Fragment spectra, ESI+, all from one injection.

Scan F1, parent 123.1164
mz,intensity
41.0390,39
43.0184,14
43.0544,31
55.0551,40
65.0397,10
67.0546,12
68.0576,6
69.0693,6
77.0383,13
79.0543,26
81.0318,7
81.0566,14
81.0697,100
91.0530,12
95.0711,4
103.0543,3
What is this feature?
The ion is C9H15+.
Peak formulas, by exact mass: 41.0390 C3H5+ loss of C6H10; 43.0544 C3H7+ loss of C6H8; 55.0551 C4H7+ loss of C5H8; 65.0397 C5H5+ loss of C4H10; 67.0546 C5H7+ loss of C4H8; 69.0693 C5H9+ loss of C4H6; 79.0543 C6H7+ loss of C3H8; 81.0697 C6H9+ loss of C3H6

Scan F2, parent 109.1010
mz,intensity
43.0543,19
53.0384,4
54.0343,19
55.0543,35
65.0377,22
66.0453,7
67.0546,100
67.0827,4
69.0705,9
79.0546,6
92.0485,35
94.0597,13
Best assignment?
The ion is C8H13+.
Peak formulas, by exact mass: 43.0543 C3H7+ loss of C5H6; 55.0543 C4H7+ loss of C4H6; 65.0377 C5H5+ loss of C3H8; 67.0546 C5H7+ loss of C3H6; 69.0705 C5H9+ loss of C3H4; 79.0546 C6H7+ loss of C2H6

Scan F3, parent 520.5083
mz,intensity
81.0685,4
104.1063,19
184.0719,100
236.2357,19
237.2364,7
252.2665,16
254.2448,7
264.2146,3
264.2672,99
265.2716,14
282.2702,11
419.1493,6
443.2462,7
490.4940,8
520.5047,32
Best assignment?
Fragments are those of a ceramide. Mass fits Cer 18:1;O2/16:0, C34H67NO3, as [M+H-H2O]+. Double-bond positions are not determined.
Peak formulas, by exact mass: 236.2357 C16H30N+; 252.2665 C17H34N+; 264.2672 C18H34N+; 490.4940 C33H64NO+ loss of CH2O; 520.5047 C34H66NO2+ precursor

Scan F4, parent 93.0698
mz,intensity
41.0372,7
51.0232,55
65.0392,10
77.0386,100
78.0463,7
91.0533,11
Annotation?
The ion is C7H9+.
Peak formulas, by exact mass: 51.0232 C4H3+ loss of C3H6; 65.0392 C5H5+ loss of C2H4; 77.0386 C6H5+ loss of CH4

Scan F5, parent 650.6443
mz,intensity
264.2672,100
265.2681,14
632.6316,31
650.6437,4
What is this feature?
Tentative: Cer 18:1;O2/24:0 (C42H83NO3, [M+H]+). Double-bond positions are not determined.
Peak formulas, by exact mass: 264.2672 C18H34N+; 632.6316 C42H82NO2+ loss of H2O; 650.6437 C42H84NO3+ precursor

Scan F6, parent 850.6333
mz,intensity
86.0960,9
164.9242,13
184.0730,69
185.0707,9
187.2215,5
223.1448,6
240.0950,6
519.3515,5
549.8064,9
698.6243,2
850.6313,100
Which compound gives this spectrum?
The ion is C49H89NO8P+. Class: Glycerophospholipids.
Peak formulas, by exact mass: 86.0960 C5H12N+; 184.0730 C5H15NO4P+; 223.1448 C10H24O3P+; 850.6313 C49H89NO8P+ precursor

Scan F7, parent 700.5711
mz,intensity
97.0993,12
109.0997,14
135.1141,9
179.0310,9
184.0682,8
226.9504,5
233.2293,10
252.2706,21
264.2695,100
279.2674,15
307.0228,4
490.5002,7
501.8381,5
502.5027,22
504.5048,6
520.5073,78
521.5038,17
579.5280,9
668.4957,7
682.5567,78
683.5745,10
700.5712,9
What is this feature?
Lipid: HexCer 18:1;O2/16:0 (C40H77NO8, [M+H]+).
Peak formulas, by exact mass: 264.2695 C18H34N+; 279.2674 C19H35O+; 490.5002 C33H64NO+; 520.5073 C34H66NO2+; 521.5038 C38H65+; 682.5567 C40H76NO7+ loss of H2O; 700.5712 C40H78NO8+ precursor

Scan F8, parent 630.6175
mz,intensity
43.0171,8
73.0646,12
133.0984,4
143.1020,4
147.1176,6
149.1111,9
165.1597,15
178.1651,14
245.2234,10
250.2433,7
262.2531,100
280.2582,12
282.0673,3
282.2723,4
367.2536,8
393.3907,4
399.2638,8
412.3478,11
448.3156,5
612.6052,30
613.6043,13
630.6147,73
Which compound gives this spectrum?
The ion is C42H80NO2+.
Peak formulas, by exact mass: 43.0171 C2H3O+; 73.0646 C4H9O+; 147.1176 C11H15+; 262.2531 C18H32N+; 612.6052 C42H78NO+ loss of H2O; 630.6147 C42H80NO2+ precursor

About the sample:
Source: Homo sapiens
Mass spectrometer: 6545 Q-TOF LC/MS
Dataset: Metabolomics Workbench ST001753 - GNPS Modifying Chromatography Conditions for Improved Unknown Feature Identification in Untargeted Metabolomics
